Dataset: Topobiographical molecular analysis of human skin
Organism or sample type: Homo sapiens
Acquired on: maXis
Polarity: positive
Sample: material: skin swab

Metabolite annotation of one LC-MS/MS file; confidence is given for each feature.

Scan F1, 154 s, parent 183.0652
123.0431 [100] (C7H7O2+ (C2H4O2 lost)) / 155.0697 [58] (C8H11O3+ (CO lost)) / 181.0507 [34] / 95.0477 [30] (C6H7O+ (C3H4O3 lost)) / 140.0452 [25] / 113.9625 [16] /
165.0907 [15] / 183.0620 [15] (C9H11O4+ precursor) / 170.0526 [14] / 163.1088 [13] / 149.0928 [12] / 153.0518 [12] /
156.0731 [12] / 97.9676 [11]
Call: Ion formula C9H11O4+; adduct and structure open.
Chance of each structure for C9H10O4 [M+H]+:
  Syringaldehyde, COc1cc(C=O)cc(OC)c1O, p=24%
  none of these, p=76%

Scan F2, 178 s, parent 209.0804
177.0539 [100] (C10H9O3+ (CH4O lost)) / 209.0794 [87] (C11H13O4+ precursor) / 191.0702 [58] (C11H11O3+ (H2O lost)) / 149.0591 [38] (C9H9O2+ (C2H4O2 lost)) / 178.0564 [37] / 121.0654 [21] (C8H9O+ (C3H4O3 lost)) /
192.0721 [19] / 105.0342 [17] (C7H5O+) / 131.0503 [15] (C9H7O+ (C2H6O3 lost)) / 181.0856 [14] (C10H13O3+ (CO lost)) / 125.0928 [12] / 139.0407 [10] /
147.0446 [10] (C9H7O2+ (C2H6O2 lost)) / 193.1565 [10]
Call: Ion formula C11H13O4+; adduct and structure open.
Chance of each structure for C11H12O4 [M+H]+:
  Sinapaldehyde, COc1cc(C=CC=O)cc(OC)c1O, p=24%
  none of these, p=76%

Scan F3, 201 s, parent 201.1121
201.1113 [100] (C10H17O4+ precursor) / 129.0532 [70] (C6H9O3+ (C4H8O lost)) / 111.0434 [60] (C6H7O2+ (C4H10O2 lost)) / 101.0591 [27] (C5H9O2+) / 112.0465 [10] / 155.1035 [9] /
183.1005 [9] (C10H15O3+ (H2O lost)) / 147.0643 [5] (C6H11O4+ (C4H6 lost)) / 109.1003 [5] (C8H13+ (C2H4O4 lost)) / 137.0943 [5] (C9H13O+ (CH2O2 + H2O lost)) / 130.0599 [5] / 165.0925 [4] /
102.0645 [3] / 190.8589 [2]
Call: Ion formula C10H17O4+; adduct and structure open.
Chance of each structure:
  1,6-dioxacyclododecane-7,12-dione, O=C1CCCCC(=O)OCCCCO1 as [M+H]+, p=39%
  2-methyl-1,5-dioxacycloundecane-6,11-dione, CC1CCOC(=O)CCCCC(=O)O1 as [M+H]+, p=7%
  6-(2-hydroxybutoxy)-6-oxohexanoic acid, CCC(O)COC(=O)CCCCC(=O)O as [M+H-H2O]+, p=6%
  3-methyl-1,5-dioxacycloundecane-6,11-dione, CC1COC(=O)CCCCC(=O)OC1 as [M+H]+, p=5%
  2,3-dimethyl-1,4-dioxecane-5,10-dione, CC1OC(=O)CCCCC(=O)OC1C as [M+H]+, p=4%
  none of these, p=39%

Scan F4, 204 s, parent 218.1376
201.1101 [100] (C10H17O4+ (NH3 lost)) / 129.0525 [37] (C6H9O3+ (C4H11NO lost)) / 111.0430 [35] (C6H7O2+) / 101.0582 [15] (C5H9O2+) / 202.1150 [12] / 183.0993 [11] (C10H15O3+ (H2O + NH3 lost)) /
203.1129 [8] / 112.0456 [7] / 149.0394 [6] / 105.0311 [6] (C7H5O+) / 165.0902 [6] (C10H13O2+ (2 H2O + NH3 lost)) / 199.0728 [6] /
151.0534 [5] / 183.0629 [5]
Call: C10H20NO4+; most likely C10H16O4 as [M+NH4]+. No structure assigned.
Chance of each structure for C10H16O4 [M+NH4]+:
  1,6-dioxacyclododecane-7,12-dione, O=C1CCCCC(=O)OCCCCO1, p=16%
  2,2-dimethyl-1,4-dioxecane-5,10-dione, CC1(C)COC(=O)CCCCC(=O)O1, p=14%
  2,3-dimethyl-1,4-dioxecane-5,10-dione, CC1OC(=O)CCCCC(=O)OC1C, p=11%
  none of these, p=59%

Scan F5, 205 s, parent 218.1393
201.1107 [100] (C10H17O4+ (NH3 lost)) / 129.0529 [27] (C6H9O3+ (C4H11NO lost)) / 101.0593 [19] (C5H9O2+) / 111.0436 [17] (C6H7O2+) / 202.1159 [9] / 183.1015 [8] (C10H15O3+ (H2O + NH3 lost)) /
203.1174 [5] / 157.0169 [4] / 196.0742 [3] / 139.0079 [3] / 133.0513 [3] / 206.0845 [3] /
128.0652 [3] / 198.0794 [3]
Call: C10H20NO4+; most likely C10H16O4 as [M+NH4]+. No structure assigned.
Chance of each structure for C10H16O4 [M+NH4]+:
  1,6-dioxacyclododecane-7,12-dione, O=C1CCCCC(=O)OCCCCO1, p=16%
  2,2-dimethyl-1,4-dioxecane-5,10-dione, CC1(C)COC(=O)CCCCC(=O)O1, p=14%
  2,3-dimethyl-1,4-dioxecane-5,10-dione, CC1OC(=O)CCCCC(=O)OC1C, p=11%
  none of these, p=59%

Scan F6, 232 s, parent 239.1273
163.0746 [100] (C10H11O2+ (C3H8O2 lost)) / 105.0332 [46] (C7H5O+) / 164.0766 [11] / 106.0360 [4] / 123.1169 [3] / 95.0846 [3] /
98.0699 [3] / 133.0145 [3] / 145.0614 [3] / 157.0219 [3] / 207.1389 [3] / 117.0004 [3] /
147.0747 [3] / 161.1342 [3]
Call: C13H19O4+; most likely C13H18O4 as [M+H]+. No structure assigned. Class: Benzene and substituted derivatives.
Chance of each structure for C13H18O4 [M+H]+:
  1-(2-hydroxypropoxy)propan-2-yl benzoate, CC(O)COCC(C)OC(=O)c1ccccc1, p=30%
  3-(3-hydroxypropoxy)propyl benzoate, O=C(OCCCOCCCO)c1ccccc1, p=12%
  2-(2-hydroxypropoxy)propyl benzoate, CC(O)COC(C)COC(=O)c1ccccc1, p=6%
  1-(1-hydroxypropan-2-yloxy)propan-2-yl benzoate, CC(CO)OCC(C)OC(=O)c1ccccc1, p=6%
  2-(1-hydroxypropan-2-yloxy)propyl benzoate, CC(CO)OC(C)COC(=O)c1ccccc1, p=3%
  none of these, p=43%

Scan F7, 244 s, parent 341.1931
163.0748 [100] (C10H11O2+) / 341.1902 [44] (C16H30NaO6+ precursor) / 105.0337 [42] (C7H5O+) / 323.0754 [10] / 254.0862 [7] / 228.2291 [7] /
291.1887 [7] / 297.1498 [7] / 311.0559 [7] / 319.1010 [7] / 129.1519 [7] / 245.0938 [7] /
285.1079 [7] / 307.1821 [7]
Call: C16H30NaO6+; most likely C16H30O6 as [M+Na]+. No structure assigned. Class: Fatty Acyls. Another ion of the same compound would help confirm this.

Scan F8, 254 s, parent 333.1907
115.0743 [100] (C6H11O2+) / 149.0588 [39] (C9H9O2+) / 201.1114 [32] (C10H17O4+) / 273.1683 [27] (C14H25O5+ (C2H4O2 lost)) / 116.0787 [19] / 315.1761 [14] (C16H27O6+ (H2O lost)) /
105.0327 [13] (C7H5O+) / 111.0433 [12] (C6H7O2+) / 177.0873 [11] / 129.0540 [11] (C6H9O3+) / 331.1799 [9] / 202.1151 [7] /
274.1738 [7] / 101.0587 [6] (C5H9O2+)
Call: C16H29O7+; most likely C16H28O7 as [M+H]+. No structure assigned.

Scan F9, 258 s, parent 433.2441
415.2312 [100] (C21H35O8+ (H2O lost)) / 227.1272 [88] (C12H19O4+) / 245.1371 [57] (C12H21O5+) / 397.2201 [30] (C21H33O7+ (2 H2O lost)) / 416.2350 [17] / 228.1303 [11] /
246.1382 [10] / 398.2227 [9] / 171.1003 [8] (C9H15O3+) / 125.0950 [8] (C8H13O+) / 189.1102 [7] (C9H17O4+) / 417.2372 [4] /
107.0828 [2] / 433.2505 [2]
Call: Ion formula probably C21H37O9+.

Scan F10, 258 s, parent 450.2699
415.2312 [100] (C21H35O8+ (H2O + NH3 lost)) / 227.1264 [53] (C12H19O4+) / 245.1369 [52] (C12H21O5+) / 416.2327 [28] / 397.2202 [21] (C21H33O7+ (2 H2O + NH3 lost)) / 228.1292 [10] /
246.1435 [8] / 398.2263 [5] / 97.0996 [4] / 417.2353 [4] / 125.0972 [4] / 126.1011 [3] /
209.0444 [3] / 171.1011 [3]
Call: Ion formula probably C21H40NO9+.

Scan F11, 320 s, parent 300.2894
282.2756 [100] (C18H36NO+ (H2O lost)) / 283.2802 [31] / 252.2660 [16] (C17H34N+ (CH4O2 lost)) / 263.1995 [9] / 177.0921 [9] / 257.2422 [8] /
264.2702 [8] (C18H34N+ (2 H2O lost)) / 109.0998 [7] (C8H13+) / 99.0786 [6] (C6H11O+) / 224.1000 [6] / 236.0927 [6] / 280.0446 [6] /
222.1133 [6] / 261.1091 [6]
Call: Ion formula C18H38NO2+; adduct and structure open.

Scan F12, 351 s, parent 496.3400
496.3376 [100] (C24H51NO7P+ precursor) / 184.0715 [33] (C5H15NO4P+) / 104.1053 [20] (C5H14NO+) / 479.3302 [9] / 124.9996 [9] (C2H6O4P+) / 478.3291 [7] (C24H49NO6P+ (H2O lost)) /
105.1096 [5] / 177.0901 [4] (C11H13O2+) / 293.2071 [4] / 313.2786 [4] / 91.0532 [3] (C7H7+) / 377.1920 [3] /
258.1108 [3] / 185.0704 [3]
Call: Ion formula C24H51NO7P+; adduct and structure open. Class: Glycerophospholipids.

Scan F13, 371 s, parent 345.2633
163.0741 [100] (C10H11O2+) / 129.0537 [56] (C6H9O3+) / 105.0322 [49] (C7H5O+) / 255.1934 [31] (C15H27O3+ (C4H10O2 lost)) / 111.0426 [24] (C6H7O2+) / 147.0642 [14] (C6H11O4+) /
106.0370 [10] / 164.0771 [9] / 201.1109 [9] (C10H17O4+) / 101.0584 [9] (C5H9O2+) / 256.1939 [7] / 148.0651 [6] /
130.0570 [5] / 128.1517 [5]
Call: C19H37O5+; most likely C19H36O5 as [M+H]+. No structure assigned. Class: Fatty Acyls.

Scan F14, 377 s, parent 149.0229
149.0228 [100] (C8H5O3+ precursor) / 121.0268 [11] (C7H5O2+ (CO lost)) / 122.0311 [2] / 105.0337 [1] (C7H5O+ (CO2 lost)) / 134.0069 [1]
Call: Ion formula C8H5O3+; adduct and structure open.

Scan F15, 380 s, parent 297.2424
169.1216 [100] (C10H17O2+) / 279.2307 [62] (C18H31O2+ (H2O lost)) / 123.1161 [36] (C9H15+) / 177.0907 [26] / 109.0997 [23] (C8H13+) / 127.1100 [21] (C8H15O+) /
135.1163 [20] (C10H15+) / 280.2343 [19] / 251.2350 [16] (C17H31O+ (CH2O2 lost)) / 149.1301 [13] (C11H17+) / 277.2175 [13] / 261.2197 [12] (C18H29O+ (2 H2O lost)) /
209.1507 [12] (C13H21O2+ (C5H12O lost)) / 107.0833 [11] (C8H11+)
Call: Ion formula C18H33O3+; adduct and structure open.

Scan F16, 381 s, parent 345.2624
163.0742 [100] (C10H11O2+) / 129.0540 [73] (C6H9O3+) / 105.0328 [25] (C7H5O+) / 111.0426 [25] (C6H7O2+) / 164.0784 [23] / 101.0578 [16] (C5H9O2+) /
255.1938 [15] (C15H27O3+ (C4H10O2 lost)) / 147.0658 [11] (C6H11O4+) / 106.0394 [10] / 327.1953 [10] / 327.2544 [8] (C19H35O4+ (H2O lost)) / 165.0812 [8] /
130.0569 [7] / 201.1116 [7] (C10H17O4+)
Call: C19H37O5+; most likely C19H36O5 as [M+H]+. No structure assigned. Class: Fatty Acyls.

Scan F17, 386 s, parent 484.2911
177.0902 [100] (C11H13O2+) / 349.1635 [18] / 105.0330 [12] (C7H5O+) / 178.0928 [9] / 345.2252 [8] (C18H33O6+) / 350.1659 [5] /
145.1219 [4] (C8H17O2+) / 467.2618 [4] / 123.0427 [3] / 155.0689 [3] / 273.1698 [3] / 346.2280 [3] /
163.1317 [3] / 484.2873 [2] (C25H42NO8+ precursor)
Call: C25H42NO8+; most likely C25H38O8 as [M+NH4]+. No structure assigned. Class: Benzene and substituted derivatives.

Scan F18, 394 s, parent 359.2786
163.0742 [100] (C10H11O2+) / 105.0325 [42] (C7H5O+) / 129.0533 [18] (C6H9O3+) / 201.1130 [17] (C10H17O4+) / 341.2662 [11] (C20H37O4+ (H2O lost)) / 164.0784 [10] /
215.1283 [10] (C11H19O4+) / 111.0411 [8] / 255.1929 [7] (C15H27O3+) / 202.1110 [7] / 269.2058 [5] / 245.1471 [4] /
152.0617 [4] / 309.0702 [4]
Call: C20H39O5+; most likely C20H38O5 as [M+H]+. No structure assigned. Class: Fatty Acyls.

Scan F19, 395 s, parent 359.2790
163.0740 [100] (C10H11O2+) / 129.0542 [39] (C6H9O3+) / 201.1123 [38] (C10H17O4+) / 105.0329 [37] (C7H5O+) / 341.2667 [24] (C20H37O4+ (H2O lost)) / 111.0424 [16] (C6H7O2+) /
164.0782 [12] / 202.1136 [9] / 215.1235 [8] / 101.0602 [6] (C5H9O2+) / 269.2142 [6] / 141.1616 [6] (C10H21+) /
342.2755 [5] / 238.9977 [5]
Call: C20H39O5+; most likely C20H38O5 as [M+H]+. No structure assigned. Class: Fatty Acyls.

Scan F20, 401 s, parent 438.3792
421.3517 [100] (C23H49O6+ (NH3 lost)) / 239.1484 [65] (C10H23O6+) / 422.3539 [32] / 133.0854 [22] / 177.1094 [11] / 240.1500 [10] /
271.2652 [9] / 438.3783 [7] (C23H52NO6+ precursor) / 279.2293 [7] / 183.2074 [7] / 141.1657 [6] / 423.3651 [5] /
146.0953 [5] / 195.1251 [5]
Call: C23H52NO6+; most likely C23H48O6 as [M+NH4]+. No structure assigned. Class: Organooxygen compounds.
Chance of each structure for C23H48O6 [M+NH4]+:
  2-[2-[2-[2-(2-tridecoxyethoxy)ethoxy]ethoxy]ethoxy]ethanol, CCCCCCCCCCCCCOCCOCCOCCOCCOCCO, p=37%
  CCCCCCCCCCC(C)COCCOCCOCCOCCOCCO (in silico), p=3%
  none of these, p=60%

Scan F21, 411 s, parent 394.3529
195.1221 [100] (C8H19O5+) / 377.3244 [73] (C21H45O5+ (NH3 lost)) / 378.3270 [17] / 151.0941 [16] (C6H15O4+) / 177.1084 [9] / 133.0847 [9] /
196.1235 [8] / 183.2122 [7] / 227.2359 [5] / 377.0733 [3] / 124.1181 [3] / 125.1347 [3] /
131.0020 [3] / 341.6909 [3]
Call: C21H48NO5+; most likely C21H44O5 as [M+NH4]+. No structure assigned. Class: Organooxygen compounds.
Chance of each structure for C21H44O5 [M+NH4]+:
  2-[2-[2-(2-tridecoxyethoxy)ethoxy]ethoxy]ethanol, CCCCCCCCCCCCCOCCOCCOCCOCCO, p=24%
  2-[2-[2-[2-(11-methyldodecoxy)ethoxy]ethoxy]ethoxy]ethanol, CC(C)CCCCCCCCCCOCCOCCOCCOCCO, p=10%
  CCCCCCCCCC(C)CCOCCOCCOCCOCCO (in silico), p=3%
  none of these, p=63%

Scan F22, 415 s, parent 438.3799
421.3516 [100] (C23H49O6+ (NH3 lost)) / 239.1480 [82] (C10H23O6+) / 133.0856 [24] / 422.3538 [18] / 240.1498 [13] / 183.2114 [8] (C13H27+) /
367.2558 [7] / 438.3747 [7] (C23H52NO6+ precursor) / 177.1106 [6] / 271.2601 [6] / 151.0950 [5] (C6H15O4+) / 221.1365 [4] /
195.1212 [4] (C8H19O5+) / 127.1479 [4]
Call: C23H52NO6+; most likely C23H48O6 as [M+NH4]+. No structure assigned. Class: Organooxygen compounds.
Chance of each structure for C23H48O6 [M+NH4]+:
  2-[2-[2-[2-(2-tridecoxyethoxy)ethoxy]ethoxy]ethoxy]ethanol, CCCCCCCCCCCCCOCCOCCOCCOCCOCCO, p=37%
  CCCCCCCCCCC(C)COCCOCCOCCOCCOCCO (in silico), p=3%
  none of these, p=60%

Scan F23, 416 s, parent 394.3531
195.1218 [100] (C8H19O5+) / 377.3244 [74] (C21H45O5+ (NH3 lost)) / 133.0850 [20] / 177.1113 [19] / 378.3268 [18] / 196.1253 [11] /
151.0930 [5] / 183.2087 [5] (C13H27+) / 177.0883 [5] / 197.1263 [4] / 394.3477 [4] (C21H48NO5+ precursor) / 105.0310 [4] /
271.2589 [3] / 379.3290 [3]
Call: C21H48NO5+; most likely C21H44O5 as [M+NH4]+. No structure assigned. Class: Organooxygen compounds.
Chance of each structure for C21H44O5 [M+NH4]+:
  2-[2-[2-(2-tridecoxyethoxy)ethoxy]ethoxy]ethanol, CCCCCCCCCCCCCOCCOCCOCCOCCO, p=25%
  2-[2-[2-[2-(11-methyldodecoxy)ethoxy]ethoxy]ethoxy]ethanol, CC(C)CCCCCCCCCCOCCOCCOCCOCCO, p=3%
  none of these, p=72%

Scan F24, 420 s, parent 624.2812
163.0743 [100] (C10H11O2+) / 105.0328 [40] (C7H5O+) / 369.1330 [17] (C21H21O6+) / 221.1161 [12] (C13H17O3+) / 164.0755 [10] / 427.1770 [8] /
222.1208 [6] / 261.1084 [5] (C15H17O4+) / 106.0328 [4] / 607.3718 [3] / 419.3368 [3] / 622.0366 [3] /
370.1360 [3] / 607.2413 [3]
Call: C34H42NO10+; most likely C34H38O10 as [M+NH4]+. No structure assigned. Class: Benzene and substituted derivatives.

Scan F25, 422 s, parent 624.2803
163.0740 [100] (C10H11O2+) / 105.0326 [32] (C7H5O+) / 221.1164 [28] (C13H17O3+) / 283.0956 [18] (C17H15O4+) / 369.1312 [17] (C21H21O6+) / 164.0776 [14] /
427.1778 [8] / 484.2072 [7] / 177.0912 [7] (C11H13O2+) / 483.2010 [6] (C27H31O8+) / 189.0531 [5] (C11H9O3+) / 338.1037 [5] /
106.0362 [4] / 109.1010 [4] (C8H13+)
Call: C34H42NO10+; most likely C34H38O10 as [M+NH4]+. No structure assigned. Class: Benzene and substituted derivatives.

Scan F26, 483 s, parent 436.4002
419.3723 [100] (C24H51O5+ (NH3 lost)) / 195.1218 [38] (C8H19O5+) / 420.3761 [22] / 133.0854 [10] / 177.1104 [9] / 421.3780 [6] /
313.3085 [6] / 196.1242 [5] / 151.0950 [3] / 225.2565 [2]
Call: C24H54NO5+; most likely C24H50O5 as [M+NH4]+. No structure assigned. Class: Organooxygen compounds.
Chance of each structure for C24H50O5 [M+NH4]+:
  2-[2-[2-(2-hexadecoxyethoxy)ethoxy]ethoxy]ethanol, CCCCCCCCCCCCCCCCOCCOCCOCCOCCO, p=50%
  none of these, p=50%

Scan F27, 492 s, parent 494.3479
177.0897 [100] (C11H13O2+) / 355.2830 [29] (C21H39O4+) / 105.0322 [23] (C7H5O+) / 449.3740 [8] / 477.3179 [8] (C28H45O6+ (NH3 lost)) / 178.0933 [8] /
133.0809 [6] / 343.3207 [6] (C21H43O3+) / 106.0352 [6] / 129.0531 [6] (C6H9O3+) / 356.2889 [5] / 405.3673 [4] /
167.0010 [4] / 255.1931 [4]
Call: C28H48NO6+; most likely C28H44O6 as [M+NH4]+. No structure assigned.

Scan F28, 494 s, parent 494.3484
177.0895 [100] (C11H13O2+) / 105.0322 [17] (C7H5O+) / 355.2834 [11] (C21H39O4+) / 178.0938 [9] / 283.2268 [5] (C17H31O3+) / 477.3175 [4] /
123.0409 [4] / 356.2838 [3] / 191.1044 [3] / 129.0520 [3]
Call: C28H48NO6+; most likely C28H44O6 as [M+NH4]+. No structure assigned.

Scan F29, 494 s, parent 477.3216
177.0898 [100] (C11H13O2+) / 105.0321 [36] (C7H5O+) / 283.2220 [14] (C17H31O3+) / 355.2814 [13] (C21H39O4+) / 129.0531 [9] (C6H9O3+) / 102.0605 [7] /
181.1951 [7] (C13H25+) / 124.0228 [6] / 335.2023 [6] / 178.0944 [6] / 295.2777 [6] / 339.1303 [6] /
475.3495 [6] / 101.0570 [5]
Call: Ion formula C28H45O6+; adduct and structure open. Another ion of the same compound would help confirm this.

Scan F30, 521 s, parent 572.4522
337.3085 [100] (C22H41O2+) / 338.3129 [32] / 273.1686 [23] (C14H25O5+) / 201.1112 [20] (C10H17O4+) / 465.3544 [12] / 537.4158 [10] (C32H57O6+ (H2O + NH3 lost)) /
555.4232 [9] (C32H59O7+ (NH3 lost)) / 355.3181 [8] (C22H43O3+) / 274.1701 [7] / 111.0428 [7] (C6H7O2+) / 135.1168 [6] (C10H15+) / 101.0583 [5] (C5H9O2+) /
538.4182 [5] / 556.4326 [4]
Call: C32H62NO7+; most likely C32H58O7 as [M+NH4]+. No structure assigned.

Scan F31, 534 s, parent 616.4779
599.4496 [100] (C34H63O8+ (NH3 lost)) / 473.3071 [64] (C25H45O8+) / 327.2511 [55] (C19H35O4+) / 255.1922 [48] (C15H27O3+) / 600.4546 [47] / 616.4772 [45] (C34H66NO8+ precursor) /
328.2521 [34] / 129.0552 [29] (C6H9O3+) / 101.0578 [28] (C5H9O2+) / 329.1605 [27] / 474.3124 [27] / 201.1094 [25] (C10H17O4+) /
111.0429 [21] (C6H7O2+) / 256.1971 [19]
Call: C34H66NO8+; most likely C34H62O8 as [M+NH4]+. No structure assigned. Class: Fatty Acyls.

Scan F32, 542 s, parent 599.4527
327.2509 [100] (C19H35O4+) / 177.0891 [65] (C11H13O2+) / 328.2564 [45] / 264.1210 [44] / 338.1960 [43] / 129.0529 [39] (C6H9O3+) /
255.1945 [36] (C15H27O3+) / 201.1109 [36] (C10H17O4+) / 329.1579 [27] (C16H25O7+) / 256.1953 [25] / 111.0435 [23] (C6H7O2+) / 282.1332 [23] /
473.3081 [22] (C25H45O8+) / 101.0587 [22] (C5H9O2+)
Call: C34H63O8+; most likely C34H62O8 as [M+H]+. No structure assigned. Class: Fatty Acyls.

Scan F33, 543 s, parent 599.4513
327.2509 [100] (C19H35O4+) / 255.1944 [88] (C15H27O3+) / 129.0551 [43] (C6H9O3+) / 329.1558 [27] (C16H25O7+) / 177.0900 [20] (C11H13O2+) / 111.0419 [20] (C6H7O2+) /
101.0589 [18] (C5H9O2+) / 473.3070 [16] (C25H45O8+) / 273.2038 [14] (C15H29O4+) / 345.2608 [13] (C19H37O5+) / 201.1119 [13] (C10H17O4+) / 328.2558 [12] /
411.2680 [12] (C23H39O6+) / 455.2954 [10] (C25H43O7+)
Call: C34H63O8+; most likely C34H62O8 as [M+H]+. No structure assigned. Class: Fatty Acyls.
